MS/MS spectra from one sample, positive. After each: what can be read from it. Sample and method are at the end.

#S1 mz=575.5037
57.0701/12(C4H9+) 67.0544/9(C5H7+) 69.0700/5(C5H9+) 71.0859/13(C5H11+) 81.0697/11(C6H9+) 83.0859/3(C6H11+) 85.1001/7 95.0852/15(C7H11+) 97.1002/6 109.1008/5(C8H13+) 111.1157/4 121.1006/5(C9H13+) 123.1180/6 125.1317/3(C9H17+) 137.1329/3(C10H17+) 151.1470/3 152.1509/2 239.2372/4(C16H31O+) 263.2364/4(C18H31O+) 264.2360/3 275.1981/3 575.5024/100(precursor)
Interpretation: Ion formula C37H67O4+; adduct and structure open. Class: Glycerolipids. Confidence 1.00. tR 17.1 min.

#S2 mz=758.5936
184.0741/10 185.0784/2 236.1502/4(C10H22NO5+) 496.3681/6 498.3818/5 575.5067/45(C40H65NO+•) 576.5113/12 577.5194/7(C37H69O4+ loss of C9H11NO3) 758.5981/100(precursor)
Interpretation: DGTS or DGTA betaine lipid; DGTS 36:5; C46H79NO7; [M+H]+. tR 17.0 min.

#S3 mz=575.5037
57.0704/19(C4H9+) 67.0538/9(C5H7+) 69.0693/3(C5H9+) 71.0863/11(C5H11+) 81.0706/8(C6H9+) 83.0853/10(C6H11+) 85.1019/4(C6H13+) 95.0848/15(C7H11+) 97.1015/13(C7H13+) 107.0871/3 109.1011/6(C8H13+) 120.0887/3 123.1175/8(C9H15+) 127.1096/3 153.1265/3(C10H17O+) 163.1493/5 175.1477/4(C13H19+) 193.1573/3 239.2394/12 245.2281/3 263.2387/9 575.5063/100(precursor)
Interpretation: Likely formula C37H68O5 ([M+H-H2O]+, ion C37H67O4+). Class: Glycerolipids. Confidence 0.91. tR 17.0 min.

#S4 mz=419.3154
55.0542/8 57.0705/75(C4H9+) 58.0734/7 65.0392/36(C5H5+) 71.0856/23(C5H11+) 72.0893/11 93.0340/38(C6H5O+) 121.0284/53(C7H5O2+) 122.0310/7 149.0237/100(C8H5O3+) 150.0270/10 351.1103/4
Interpretation: Diisononyl phthalate, C26H42O4, [M+H]+, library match (level 2). SMILES CC(C)CCCCCCOC(=O)c1ccccc1C(=O)OCCCCCCC(C)C Regioisomers cannot be ruled out by MS2. tR 17.0 min.

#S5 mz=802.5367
81.0683/1 86.0961/6(C5H12N+) 109.0989/1 121.1024/1 124.1198/1 146.9812/8(C2H5NaO4P+) 184.0729/1 597.4879/3(C39H65O4+) 619.3937/1 619.4696/10 620.4755/2 743.4604/16(C41H69NaO8P+ loss of C3H9N) 744.4647/10 745.4684/3 802.5358/100(precursor)
Interpretation: [M+Na]+ of PC 36:5, C44H78NO8P. Confidence 0.96. tR 17.0 min.

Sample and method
Sample origin: Tolypocladium inflatum
Mass spectrometer: 6545 Q-TOF LC/MS
Preparation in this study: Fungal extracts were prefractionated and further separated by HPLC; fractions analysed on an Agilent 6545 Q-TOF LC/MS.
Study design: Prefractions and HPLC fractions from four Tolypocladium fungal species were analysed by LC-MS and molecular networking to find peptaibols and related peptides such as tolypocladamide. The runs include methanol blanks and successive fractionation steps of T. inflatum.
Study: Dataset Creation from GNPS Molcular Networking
